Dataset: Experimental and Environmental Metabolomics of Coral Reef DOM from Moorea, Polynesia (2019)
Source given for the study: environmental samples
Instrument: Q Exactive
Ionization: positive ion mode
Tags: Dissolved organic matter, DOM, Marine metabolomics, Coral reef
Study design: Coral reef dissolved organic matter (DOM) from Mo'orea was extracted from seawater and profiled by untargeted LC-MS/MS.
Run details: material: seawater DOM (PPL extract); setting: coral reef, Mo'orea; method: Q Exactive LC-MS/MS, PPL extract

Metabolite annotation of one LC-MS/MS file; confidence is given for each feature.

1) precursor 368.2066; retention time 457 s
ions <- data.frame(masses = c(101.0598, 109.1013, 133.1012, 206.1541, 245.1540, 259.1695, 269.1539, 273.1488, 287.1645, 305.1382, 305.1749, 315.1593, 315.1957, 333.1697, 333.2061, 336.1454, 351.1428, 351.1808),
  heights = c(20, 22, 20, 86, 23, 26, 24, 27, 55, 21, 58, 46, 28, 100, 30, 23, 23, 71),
  annotation = c("C5H9O2+", "C8H13+", "C10H13+", "C13H20NO+ (loss of C6H10O5)", "C16H21O2+ (loss of C3H9NO4)", "C17H23O2+ (loss of C2H7NO4)", "C18H21O2+ (loss of CH9NO4)", "C17H21O3+ (loss of C2H9NO3)", "C18H23O3+ (loss of CH7NO3)", "C17H21O5+ (loss of C2H9NO)", "C18H25O4+ (loss of CH5NO2)", "C19H23O4+ (loss of 2 H2O + NH3)", NA, "C19H25O5+ (loss of H2O + NH3)", NA, NA, NA, "C19H27O6+ (loss of NH3)"))
Call: The ion is C19H30NO6+. Confidence 1.00.

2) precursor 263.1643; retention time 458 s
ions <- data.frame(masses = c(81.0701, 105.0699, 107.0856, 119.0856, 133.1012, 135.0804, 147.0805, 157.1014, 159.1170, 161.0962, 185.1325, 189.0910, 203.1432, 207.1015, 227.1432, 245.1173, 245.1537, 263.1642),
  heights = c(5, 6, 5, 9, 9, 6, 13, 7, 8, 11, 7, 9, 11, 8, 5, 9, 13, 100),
  annotation = c("C6H9+ (loss of C10H14O3)", "C8H9+ (loss of C8H14O3)", "C8H11+ (loss of C8H12O3)", "C9H11+ (loss of C7H12O3)", "C10H13+ (loss of C6H10O3)", "C9H11O+ (loss of C7H12O2)", "C10H11O+ (loss of C6H12O2)", "C12H13+ (loss of C4H10O3)", "C12H15+ (loss of C4H8O3)", "C11H13O+ (loss of C5H10O2)", "C14H17+ (loss of C2H6O3)", "C12H13O2+ (loss of C4H10O)", "C14H19O+ (loss of C2H4O2)", NA, "C16H19O+ (loss of 2 H2O)", NA, "C16H21O2+ (loss of H2O)", "precursor"))
Call: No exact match. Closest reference: Damsin, C=C1C(=O)OC2C1CCC(C)C1CCC(=O)C12C ([M+H]+ 249.1485), shifted by +14.0157 (+CH2). Likely C16H22O3, observed as [M+H]+. Suggests one more CH2 (methylated form or homolog). The scaffold is a hypothesis.

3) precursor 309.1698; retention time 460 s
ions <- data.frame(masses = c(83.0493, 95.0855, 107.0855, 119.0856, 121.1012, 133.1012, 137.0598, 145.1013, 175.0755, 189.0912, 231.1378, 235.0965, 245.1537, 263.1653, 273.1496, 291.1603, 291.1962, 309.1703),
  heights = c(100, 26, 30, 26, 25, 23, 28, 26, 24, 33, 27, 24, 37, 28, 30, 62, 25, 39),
  annotation = c("C5H7O+", "C7H11+", "C8H11+", "C9H11+ (loss of C8H14O5)", "C9H13+ (loss of C8H12O5)", "C10H13+ (loss of C7H12O5)", "C8H9O2+ (loss of C9H16O3)", "C11H13+ (loss of C6H12O5)", "C11H11O2+ (loss of C6H14O3)", "C12H13O2+ (loss of C5H12O3)", "C15H19O2+ (loss of C2H6O3)", "C13H15O4+ (loss of C4H10O)", "C16H21O2+ (loss of CH2O2 + H2O)", "C16H23O3+ (loss of CH2O2)", "C17H21O3+ (loss of 2 H2O)", "C17H23O4+ (loss of H2O)", NA, "precursor"))
Call: The ion is C17H25O5+. Confidence 0.99.

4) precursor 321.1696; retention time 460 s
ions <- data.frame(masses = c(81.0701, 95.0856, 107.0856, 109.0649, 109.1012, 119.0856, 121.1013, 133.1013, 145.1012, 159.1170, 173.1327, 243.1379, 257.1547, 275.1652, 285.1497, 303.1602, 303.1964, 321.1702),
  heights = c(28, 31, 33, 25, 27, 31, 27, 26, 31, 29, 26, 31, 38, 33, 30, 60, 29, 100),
  annotation = c("C6H9+", "C7H11+", "C8H11+", "C7H9O+", "C8H13+", "C9H11+", "C9H13+", "C10H13+ (loss of C8H12O5)", "C11H13+ (loss of C7H12O5)", "C12H15+ (loss of C6H10O5)", "C13H17+ (loss of C5H8O5)", "C16H19O2+ (loss of C2H6O3)", "C17H21O2+ (loss of CH2O2 + H2O)", "C17H23O3+ (loss of CH2O2)", "C18H21O3+ (loss of 2 H2O)", "C18H23O4+ (loss of H2O)", NA, "precursor"))
Call: Likely formula C18H24O5 ([M+H]+, ion C18H25O5+). Confidence 0.91.

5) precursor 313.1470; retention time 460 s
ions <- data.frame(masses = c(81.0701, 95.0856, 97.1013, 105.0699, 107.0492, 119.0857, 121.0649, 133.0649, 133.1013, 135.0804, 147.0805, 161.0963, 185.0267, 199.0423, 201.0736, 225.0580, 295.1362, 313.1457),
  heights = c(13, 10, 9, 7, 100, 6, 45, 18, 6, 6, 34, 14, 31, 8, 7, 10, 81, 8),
  annotation = c("C6H9+", "C7H11+", "C7H13+", "C8H9+", "C7H7O+", "C9H11+ (loss of C7H14O4S)", "C8H9O+ (loss of C8H16O3S)", "C9H9O+ (loss of C7H16O3S)", "C10H13+ (loss of C6H12O4S)", "C9H11O+ (loss of C7H14O3S)", "C10H11O+ (loss of C6H14O3S)", "C11H13O+ (loss of C5H12O3S)", "C8H9O3S+ (loss of C8H16O)", "C9H11O3S+ (loss of C7H14O)", "C13H13S+ (loss of C3H12O4)", "C11H13O3S+ (loss of C5H12O)", "C16H23O3S+ (loss of H2O)", "precursor"))
Call: The ion is C16H25O4S+. Confidence 0.98.

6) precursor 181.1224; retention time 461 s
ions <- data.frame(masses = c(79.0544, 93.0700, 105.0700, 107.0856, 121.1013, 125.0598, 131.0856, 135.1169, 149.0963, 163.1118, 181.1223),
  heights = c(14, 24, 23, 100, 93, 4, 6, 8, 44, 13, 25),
  annotation = c("C6H7+ (loss of C5H10O2)", "C7H9+ (loss of C4H8O2)", "C8H9+ (loss of C3H8O2)", "C8H11+ (loss of C3H6O2)", "C9H13+ (loss of C2H4O2)", "C7H9O2+ (loss of C4H8)", "C10H11+ (loss of CH6O2)", "C10H15+ (loss of CH2O2)", "C10H13O+ (loss of CH4O)", "C11H15O+ (loss of H2O)", "precursor"))
Call: The ion is C11H17O2+. Confidence 1.00.

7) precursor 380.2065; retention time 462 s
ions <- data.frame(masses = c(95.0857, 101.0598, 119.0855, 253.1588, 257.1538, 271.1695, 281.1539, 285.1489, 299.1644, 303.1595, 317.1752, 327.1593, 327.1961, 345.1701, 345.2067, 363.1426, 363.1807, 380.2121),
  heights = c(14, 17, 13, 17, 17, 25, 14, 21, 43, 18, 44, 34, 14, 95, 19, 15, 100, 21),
  annotation = c("C7H11+", "C5H9O2+", "C9H11+", "C18H21O+ (loss of C2H9NO5)", "C17H21O2+ (loss of C3H9NO4)", "C18H23O2+ (loss of C2H7NO4)", "C19H21O2+ (loss of CH9NO4)", "C18H21O3+ (loss of C2H9NO3)", "C19H23O3+ (loss of CH7NO3)", "C18H23O4+ (loss of C2H7NO2)", "C19H25O4+ (loss of CH5NO2)", "C20H23O4+ (loss of 2 H2O + NH3)", NA, "C20H25O5+ (loss of H2O + NH3)", NA, NA, "C20H27O6+ (loss of NH3)", NA))
Call: Likely formula C20H26O6 ([M+NH4]+, ion C20H30NO6+). Confidence 0.97.

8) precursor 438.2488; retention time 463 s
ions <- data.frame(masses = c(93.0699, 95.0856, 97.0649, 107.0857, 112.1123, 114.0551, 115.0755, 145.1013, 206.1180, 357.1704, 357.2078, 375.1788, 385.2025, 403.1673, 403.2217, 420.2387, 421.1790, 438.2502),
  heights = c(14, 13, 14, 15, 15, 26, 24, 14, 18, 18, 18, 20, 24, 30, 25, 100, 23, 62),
  annotation = c("C7H9+", "C7H11+", "C6H9O+", "C8H11+", "C7H14N+", "C5H8NO2+", "C6H11O2+", "C11H13+", "C12H16NO2+", "C21H25O5+ (loss of C2H11NO2)", NA, NA, NA, NA, NA, "C23H34NO6+ (loss of H2O)", NA, "precursor"))
Call: Best ion formula, uncertain: C23H36NO7+. Confidence 0.80.

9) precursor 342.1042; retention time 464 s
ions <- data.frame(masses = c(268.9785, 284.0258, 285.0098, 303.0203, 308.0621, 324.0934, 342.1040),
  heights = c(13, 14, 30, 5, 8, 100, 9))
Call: Not annotated.

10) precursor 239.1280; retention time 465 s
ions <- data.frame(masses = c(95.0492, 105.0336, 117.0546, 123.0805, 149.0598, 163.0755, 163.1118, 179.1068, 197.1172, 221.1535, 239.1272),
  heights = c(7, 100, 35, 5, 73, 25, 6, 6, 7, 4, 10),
  annotation = c("C6H7O+ (loss of C7H12O3)", "C7H5O+ (loss of C6H14O3)", "C5H9O3+ (loss of C8H10O)", "C8H11O+ (loss of C5H8O3)", "C9H9O2+ (loss of C4H10O2)", "C10H11O2+ (loss of C3H8O2)", "C11H15O+ (loss of C2H4O3)", "C11H15O2+ (loss of C2H4O2)", "C11H17O3+ (loss of C2H2O)", NA, "precursor"))
Call: Likely formula C13H18O4 ([M+H]+, ion C13H19O4+). Likely class: Benzene and substituted derivatives. Confidence 0.99.

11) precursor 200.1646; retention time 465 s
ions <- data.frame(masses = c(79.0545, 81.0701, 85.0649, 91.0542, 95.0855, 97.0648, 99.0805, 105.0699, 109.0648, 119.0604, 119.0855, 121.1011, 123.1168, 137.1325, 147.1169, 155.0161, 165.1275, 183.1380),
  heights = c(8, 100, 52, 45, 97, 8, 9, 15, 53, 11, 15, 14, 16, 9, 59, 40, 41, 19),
  annotation = c("C6H7+ (loss of C5H15NO2)", "C6H9+ (loss of C5H13NO2)", "C5H9O+ (loss of C6H13NO)", "C7H7+ (loss of C4H15NO2)", "C7H11+ (loss of C4H11NO2)", "C6H9O+ (loss of C5H13NO)", "C6H11O+ (loss of C5H11NO)", "C8H9+ (loss of C3H13NO2)", "C7H9O+ (loss of C4H13NO)", NA, "C9H11+ (loss of C2H11NO2)", "C9H13+ (loss of C2H9NO2)", "C9H15+ (loss of C2H7NO2)", "C10H17+ (loss of CH5NO2)", "C11H15+ (loss of 2 H2O + NH3)", NA, "C11H17O+ (loss of H2O + NH3)", "C11H19O2+ (loss of NH3)"))
Call: The ion is C11H22NO2+. Confidence 0.96.

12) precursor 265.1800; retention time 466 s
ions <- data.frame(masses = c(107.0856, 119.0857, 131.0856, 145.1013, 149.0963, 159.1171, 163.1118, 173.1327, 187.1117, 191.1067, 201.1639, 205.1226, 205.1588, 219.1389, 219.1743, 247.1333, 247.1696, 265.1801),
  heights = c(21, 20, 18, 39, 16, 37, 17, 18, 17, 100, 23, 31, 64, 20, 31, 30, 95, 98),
  annotation = c("C8H11+ (loss of C8H14O3)", "C9H11+ (loss of C7H14O3)", "C10H11+ (loss of C6H14O3)", "C11H13+ (loss of C5H12O3)", "C10H13O+ (loss of C6H12O2)", "C12H15+ (loss of C4H10O3)", "C11H15O+ (loss of C5H10O2)", "C13H17+ (loss of C3H8O3)", "C13H15O+ (loss of C3H10O2)", "C12H15O2+ (loss of C4H10O)", "C15H21+ (loss of CH2O2 + H2O)", "C13H17O2+ (loss of C3H8O)", "C14H21O+ (loss of C2H4O2)", "C14H19O2+ (loss of C2H6O)", "C15H23O+ (loss of CH2O2)", NA, "C16H23O2+ (loss of H2O)", "precursor"))
Call: The ion is C16H25O3+. Confidence 1.00.

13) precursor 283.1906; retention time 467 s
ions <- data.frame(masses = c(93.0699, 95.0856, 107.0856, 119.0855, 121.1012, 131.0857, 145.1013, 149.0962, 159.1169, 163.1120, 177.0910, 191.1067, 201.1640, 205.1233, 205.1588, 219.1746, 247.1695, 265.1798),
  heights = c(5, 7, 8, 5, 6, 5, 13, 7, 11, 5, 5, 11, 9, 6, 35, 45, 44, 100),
  annotation = c("C7H9+ (loss of C9H18O4)", "C7H11+ (loss of C9H16O4)", "C8H11+ (loss of C8H16O4)", "C9H11+ (loss of C7H16O4)", "C9H13+ (loss of C7H14O4)", "C10H11+ (loss of C6H16O4)", "C11H13+ (loss of C5H14O4)", "C10H13O+ (loss of C6H14O3)", NA, "C11H15O+ (loss of C5H12O3)", NA, NA, "C15H21+ (loss of CH6O4)", "C13H17O2+ (loss of C3H10O2)", "C14H21O+ (loss of C2H6O3)", "C15H23O+ (loss of CH2O2 + H2O)", "C16H23O2+ (loss of 2 H2O)", "C16H25O3+ (loss of H2O)"))
Call: Likely formula C16H26O4 ([M+H]+, ion C16H27O4+). Confidence 0.98.

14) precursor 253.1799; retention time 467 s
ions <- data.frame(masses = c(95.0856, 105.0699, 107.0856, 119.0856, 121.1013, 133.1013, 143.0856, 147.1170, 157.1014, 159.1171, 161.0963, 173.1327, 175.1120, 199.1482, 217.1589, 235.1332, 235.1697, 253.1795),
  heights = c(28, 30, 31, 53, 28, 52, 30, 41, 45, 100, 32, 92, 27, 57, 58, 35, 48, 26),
  annotation = c("C7H11+ (loss of C8H14O3)", "C8H9+ (loss of C7H16O3)", "C8H11+ (loss of C7H14O3)", "C9H11+ (loss of C6H14O3)", "C9H13+ (loss of C6H12O3)", "C10H13+ (loss of C5H12O3)", NA, "C11H15+ (loss of C4H10O3)", "C12H13+ (loss of C3H12O3)", "C12H15+ (loss of C3H10O3)", NA, "C13H17+ (loss of C2H8O3)", "C12H15O+ (loss of C3H10O2)", "C15H19+ (loss of 3 H2O)", "C15H21O+ (loss of 2 H2O)", NA, "C15H23O2+ (loss of H2O)", "precursor"))
Call: Likely formula C15H24O3 ([M+H]+, ion C15H25O3+). Confidence 0.84.

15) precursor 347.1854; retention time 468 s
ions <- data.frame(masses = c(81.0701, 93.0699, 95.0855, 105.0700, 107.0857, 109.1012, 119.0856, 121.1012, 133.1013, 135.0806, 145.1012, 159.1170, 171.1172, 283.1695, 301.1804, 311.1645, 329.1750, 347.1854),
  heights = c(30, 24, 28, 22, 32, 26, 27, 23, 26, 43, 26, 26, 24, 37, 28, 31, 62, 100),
  annotation = c("C6H9+", "C7H9+", "C7H11+", "C8H9+", "C8H11+", "C8H13+", "C9H11+", "C9H13+", "C10H13+", "C9H11O+", "C11H13+", "C12H15+ (loss of C8H12O5)", "C13H15+ (loss of C7H12O5)", "C19H23O2+ (loss of CH2O2 + H2O)", "C19H25O3+ (loss of CH2O2)", "C20H23O3+ (loss of 2 H2O)", "C20H25O4+ (loss of H2O)", "precursor"))
Call: The ion is C20H27O5+. Confidence 1.00.

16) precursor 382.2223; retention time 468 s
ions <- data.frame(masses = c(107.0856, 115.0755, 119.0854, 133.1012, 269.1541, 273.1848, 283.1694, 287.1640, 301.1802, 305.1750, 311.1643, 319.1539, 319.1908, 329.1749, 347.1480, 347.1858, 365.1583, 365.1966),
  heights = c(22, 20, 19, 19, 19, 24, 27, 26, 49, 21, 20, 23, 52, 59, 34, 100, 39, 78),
  annotation = c("C8H11+", "C6H11O2+", "C9H11+", "C10H13+", "C18H21O2+ (loss of C2H11NO4)", "C18H25O2+ (loss of C2H7NO4)", "C19H23O2+ (loss of CH9NO4)", "C18H23O3+ (loss of C2H9NO3)", "C19H25O3+ (loss of CH7NO3)", "C18H25O4+ (loss of C2H7NO2)", "C20H23O3+ (loss of H9NO3)", "C18H23O5+ (loss of C2H9NO)", "C19H27O4+ (loss of CH5NO2)", "C20H25O4+ (loss of 2 H2O + NH3)", NA, "C20H27O5+ (loss of H2O + NH3)", NA, "C20H29O6+ (loss of NH3)"))
Call: Likely formula C20H28O6 ([M+NH4]+, ion C20H32NO6+). Confidence 0.98.

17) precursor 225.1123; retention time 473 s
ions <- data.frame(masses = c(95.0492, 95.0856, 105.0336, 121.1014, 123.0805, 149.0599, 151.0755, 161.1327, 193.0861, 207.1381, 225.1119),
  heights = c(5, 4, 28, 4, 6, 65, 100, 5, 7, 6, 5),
  annotation = c("C6H7O+ (loss of C6H10O3)", "C7H11+ (loss of C5H6O4)", "C7H5O+ (loss of C5H12O3)", "C9H13+ (loss of C3H4O4)", "C8H11O+ (loss of C4H6O3)", "C9H9O2+ (loss of C3H8O2)", "C9H11O2+ (loss of C3H6O2)", NA, "C11H13O3+ (loss of CH4O)", NA, "precursor"))
Call: The ion is C12H17O4+. Confidence 1.00.

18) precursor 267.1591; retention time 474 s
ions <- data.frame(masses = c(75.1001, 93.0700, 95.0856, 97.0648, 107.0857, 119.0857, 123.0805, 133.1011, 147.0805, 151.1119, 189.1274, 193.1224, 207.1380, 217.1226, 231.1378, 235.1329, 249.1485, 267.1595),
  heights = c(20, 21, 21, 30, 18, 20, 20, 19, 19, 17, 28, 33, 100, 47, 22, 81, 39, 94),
  annotation = c(NA, "C7H9+ (loss of C8H14O4)", "C7H11+ (loss of C8H12O4)", "C6H9O+ (loss of C9H14O3)", "C8H11+ (loss of C7H12O4)", "C9H11+ (loss of C6H12O4)", "C8H11O+ (loss of C7H12O3)", "C10H13+ (loss of C5H10O4)", "C10H11O+ (loss of C5H12O3)", "C10H15O+ (loss of C5H8O3)", "C13H17O+ (loss of C2H6O3)", "C12H17O2+ (loss of C3H6O2)", "C13H19O2+ (loss of C2H4O2)", "C14H17O2+ (loss of CH6O2)", "C15H19O2+ (loss of 2 H2O)", "C14H19O3+ (loss of CH4O)", "C15H21O3+ (loss of H2O)", "precursor"))
Call: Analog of Methyl jasmonate (CCC=CCC1C(=O)CCC1CC(=O)OC); mass difference +42.0106, +C2H2O. So [M+H]+ of C15H22O4. The link is tentative.

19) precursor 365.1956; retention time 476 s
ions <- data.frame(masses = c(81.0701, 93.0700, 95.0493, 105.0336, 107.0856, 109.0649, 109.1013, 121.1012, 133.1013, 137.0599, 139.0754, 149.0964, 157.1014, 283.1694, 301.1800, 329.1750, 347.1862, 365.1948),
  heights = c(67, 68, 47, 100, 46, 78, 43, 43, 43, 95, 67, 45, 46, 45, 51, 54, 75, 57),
  annotation = c("C6H9+", "C7H9+", "C6H7O+", "C7H5O+", "C8H11+", "C7H9O+", "C8H13+", "C9H13+", "C10H13+", "C8H9O2+", "C8H11O2+", "C10H13O+", "C12H13+", "C19H23O2+ (loss of CH6O4)", "C19H25O3+ (loss of CH2O2 + H2O)", "C20H25O4+ (loss of 2 H2O)", "C20H27O5+ (loss of H2O)", "precursor"))
Call: The ion is C20H29O6+. Confidence 1.00.

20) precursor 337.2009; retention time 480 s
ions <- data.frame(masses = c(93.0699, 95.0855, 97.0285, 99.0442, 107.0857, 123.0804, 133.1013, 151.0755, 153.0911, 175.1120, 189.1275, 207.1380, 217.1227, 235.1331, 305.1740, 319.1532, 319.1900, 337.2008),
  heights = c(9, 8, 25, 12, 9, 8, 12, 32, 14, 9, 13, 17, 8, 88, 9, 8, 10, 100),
  annotation = c("C7H9+", "C7H11+", "C5H5O2+", "C5H7O2+", "C8H11+", "C8H11O+", "C10H13+", "C9H11O2+ (loss of C10H18O3)", "C9H13O2+ (loss of C10H16O3)", "C12H15O+ (loss of C7H14O4)", "C13H17O+ (loss of C6H12O4)", "C13H19O2+ (loss of C6H10O3)", "C14H17O2+ (loss of C5H12O3)", "C14H19O3+ (loss of C5H10O2)", NA, NA, "C19H27O4+ (loss of H2O)", "precursor"))
Call: The ion is C19H29O5+. Confidence 1.00.

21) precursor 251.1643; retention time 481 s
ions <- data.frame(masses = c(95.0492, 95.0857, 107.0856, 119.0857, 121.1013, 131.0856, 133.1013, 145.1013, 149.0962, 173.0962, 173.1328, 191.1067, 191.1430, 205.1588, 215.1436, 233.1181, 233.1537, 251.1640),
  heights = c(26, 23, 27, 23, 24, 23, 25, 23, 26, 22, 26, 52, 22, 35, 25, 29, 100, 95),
  annotation = c("C6H7O+ (loss of C9H16O2)", "C7H11+ (loss of C8H12O3)", "C8H11+ (loss of C7H12O3)", "C9H11+ (loss of C6H12O3)", "C9H13+ (loss of C6H10O3)", "C10H11+ (loss of C5H12O3)", "C10H13+ (loss of C5H10O3)", "C11H13+ (loss of C4H10O3)", "C10H13O+ (loss of C5H10O2)", "C12H13O+ (loss of C3H10O2)", "C13H17+ (loss of C2H6O3)", "C12H15O2+ (loss of C3H8O)", "C13H19O+ (loss of C2H4O2)", "C14H21O+ (loss of CH2O2)", "C15H19O+ (loss of 2 H2O)", NA, "C15H21O2+ (loss of H2O)", "precursor"))
Call: Likely formula C15H22O3 ([M+H]+, ion C15H23O3+). Confidence 0.93.

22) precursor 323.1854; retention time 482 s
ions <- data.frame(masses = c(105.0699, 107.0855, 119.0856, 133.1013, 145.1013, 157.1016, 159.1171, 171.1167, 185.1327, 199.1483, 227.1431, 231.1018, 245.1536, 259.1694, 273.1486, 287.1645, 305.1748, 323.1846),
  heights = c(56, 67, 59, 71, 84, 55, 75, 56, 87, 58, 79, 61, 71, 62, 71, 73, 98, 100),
  annotation = c("C8H9+", "C8H11+", "C9H11+", "C10H13+ (loss of C8H14O5)", "C11H13+ (loss of C7H14O5)", "C12H13+ (loss of C6H14O5)", "C12H15+ (loss of C6H12O5)", "C13H15+ (loss of C5H12O5)", "C14H17+ (loss of C4H10O5)", NA, "C16H19O+ (loss of C2H8O4)", NA, "C16H21O2+ (loss of C2H6O3)", "C17H23O2+ (loss of CH2O2 + H2O)", NA, "C18H23O3+ (loss of 2 H2O)", "C18H25O4+ (loss of H2O)", "precursor"))
Call: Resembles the [M+H]+ spectrum of Verrucarol (CC1=CC2OC3CC(O)C(C)(C2(CO)CC1)C31CO1, m/z 267.1591); the precursor differs by +C3H4O. Ion C18H27O5+, neutral C18H26O5. The scaffold is a hypothesis.

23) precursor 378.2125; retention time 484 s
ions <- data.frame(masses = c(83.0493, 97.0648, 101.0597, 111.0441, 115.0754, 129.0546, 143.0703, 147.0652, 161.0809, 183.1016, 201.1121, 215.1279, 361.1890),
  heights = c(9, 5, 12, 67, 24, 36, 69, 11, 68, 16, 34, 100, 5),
  annotation = c("C5H7O+", "C6H9O+", "C5H9O2+", "C6H7O2+", "C6H11O2+", "C6H9O3+", "C7H11O3+", "C6H11O4+", "C7H13O4+", "C10H15O3+ (loss of C7H17NO5)", "C10H17O4+ (loss of C7H15NO4)", "C11H19O4+ (loss of C6H13NO4)", NA))
Call: Likely formula C17H28O8 ([M+NH4]+, ion C17H32NO8+). Likely class: Carboxylic acids and derivatives. Confidence 1.00.
Structure candidates for C17H28O8 [M+NH4]+, most likely first: COC(=O)CCCCC(=O)OCCCCOC(=O)CCCCC(=O)O (in silico) 0.07 | O=C(O)CCCCCC(=O)OCCCCOC(=O)CCCCC(=O)O (in silico) 0.04 | not listed 0.89

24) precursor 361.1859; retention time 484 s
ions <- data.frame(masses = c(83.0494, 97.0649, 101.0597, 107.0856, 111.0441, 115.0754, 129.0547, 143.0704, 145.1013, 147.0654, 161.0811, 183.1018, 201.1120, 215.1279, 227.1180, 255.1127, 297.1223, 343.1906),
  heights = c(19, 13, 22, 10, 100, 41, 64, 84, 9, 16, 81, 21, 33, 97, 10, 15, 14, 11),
  annotation = c("C5H7O+", "C6H9O+", "C5H9O2+", "C8H11+", "C6H7O2+", "C6H11O2+", "C6H9O3+", "C7H11O3+", "C11H13+", "C6H11O4+", "C7H13O4+", "C10H15O3+ (loss of C7H14O5)", "C10H17O4+ (loss of C7H12O4)", "C11H19O4+ (loss of C6H10O4)", NA, NA, NA, NA))
Call: Likely formula C17H28O8 ([M+H]+, ion C17H29O8+). Confidence 0.95.

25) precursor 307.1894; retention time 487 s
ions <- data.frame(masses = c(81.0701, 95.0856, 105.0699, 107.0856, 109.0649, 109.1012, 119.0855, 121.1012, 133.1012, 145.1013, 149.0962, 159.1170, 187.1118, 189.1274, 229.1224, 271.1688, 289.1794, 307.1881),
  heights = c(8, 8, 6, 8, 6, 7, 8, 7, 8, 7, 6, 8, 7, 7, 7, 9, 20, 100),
  annotation = c("C6H9+", "C7H11+", "C8H9+", "C8H11+", "C7H9O+ (loss of C11H18O3)", "C8H13+ (loss of C10H14O4)", "C9H11+ (loss of C9H16O4)", "C9H13+ (loss of C9H14O4)", "C10H13+ (loss of C8H14O4)", "C11H13+ (loss of C7H14O4)", "C10H13O+ (loss of C8H14O3)", "C12H15+ (loss of C6H12O4)", "C13H15O+ (loss of C5H12O3)", "C13H17O+ (loss of C5H10O3)", "C15H17O2+ (loss of C3H10O2)", "C18H23O2+ (loss of 2 H2O)", "C18H25O3+ (loss of H2O)", "precursor"))
Call: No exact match. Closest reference: parthenolide, C=C1C(=O)OC2C1CCC(C)=CCCC1(C)OC21 ([M+H]+ 249.1485), shifted by +58.0419 (+C3H6O). That gives C18H26O4 ([M+H]+). The scaffold is a hypothesis.

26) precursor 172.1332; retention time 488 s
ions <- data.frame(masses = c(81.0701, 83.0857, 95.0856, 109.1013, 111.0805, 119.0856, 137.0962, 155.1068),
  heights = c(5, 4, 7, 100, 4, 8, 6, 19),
  annotation = c("C6H9+ (loss of C3H9NO2)", "C6H11+ (loss of C3H7NO2)", "C7H11+ (loss of C2H7NO2)", "C8H13+ (loss of CH5NO2)", "C7H11O+ (loss of C2H7NO)", "C9H11+ (loss of 2 H2O + NH3)", "C9H13O+ (loss of H2O + NH3)", "C9H15O2+ (loss of NH3)"))
Call: Likely formula C9H14O2 ([M+NH4]+, ion C9H18NO2+). Confidence 0.83.

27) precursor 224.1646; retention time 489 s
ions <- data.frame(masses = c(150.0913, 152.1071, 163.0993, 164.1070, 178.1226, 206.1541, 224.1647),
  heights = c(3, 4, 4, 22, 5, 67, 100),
  annotation = c("C9H12NO+ (loss of C4H10O)", "C9H14NO+ (loss of C4H8O)", NA, "C10H14NO+ (loss of C3H8O)", "C11H16NO+ (loss of C2H6O)", "C13H20NO+ (loss of H2O)", "precursor"))
Call: The ion is C13H22NO2+. Confidence 1.00.

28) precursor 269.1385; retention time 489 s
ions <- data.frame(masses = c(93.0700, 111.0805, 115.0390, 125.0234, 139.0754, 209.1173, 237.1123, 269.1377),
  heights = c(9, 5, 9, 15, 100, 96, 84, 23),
  annotation = c("C7H9+ (loss of C7H12O5)", "C7H11O+ (loss of C7H10O4)", "C5H7O3+ (loss of C9H14O2)", "C6H5O3+ (loss of C8H16O2)", "C8H11O2+ (loss of C6H10O3)", "C12H17O3+ (loss of C2H4O2)", "C13H17O4+ (loss of CH4O)", "precursor"))
Call: Likely formula C14H20O5 ([M+H]+, ion C14H21O5+). Confidence 0.98.

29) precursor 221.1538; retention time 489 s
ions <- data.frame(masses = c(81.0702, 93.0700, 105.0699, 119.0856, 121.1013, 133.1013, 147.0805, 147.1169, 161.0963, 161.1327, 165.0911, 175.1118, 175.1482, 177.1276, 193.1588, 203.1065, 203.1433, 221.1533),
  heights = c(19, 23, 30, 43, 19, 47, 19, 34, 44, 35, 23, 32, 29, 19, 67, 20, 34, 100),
  annotation = c("C6H9+ (loss of C8H12O2)", "C7H9+ (loss of C7H12O2)", "C8H9+ (loss of C6H12O2)", "C9H11+ (loss of C5H10O2)", "C9H13+ (loss of C5H8O2)", "C10H13+ (loss of C4H8O2)", "C10H11O+ (loss of C4H10O)", "C11H15+ (loss of C3H6O2)", "C11H13O+ (loss of C3H8O)", "C12H17+ (loss of C2H4O2)", "C10H13O2+ (loss of C4H8)", "C12H15O+ (loss of C2H6O)", "C13H19+ (loss of CH2O2)", "C12H17O+ (loss of C2H4O)", "C13H21O+ (loss of CO)", NA, "C14H19O+ (loss of H2O)", "precursor"))
Call: The ion is C14H21O2+. Confidence 1.00.
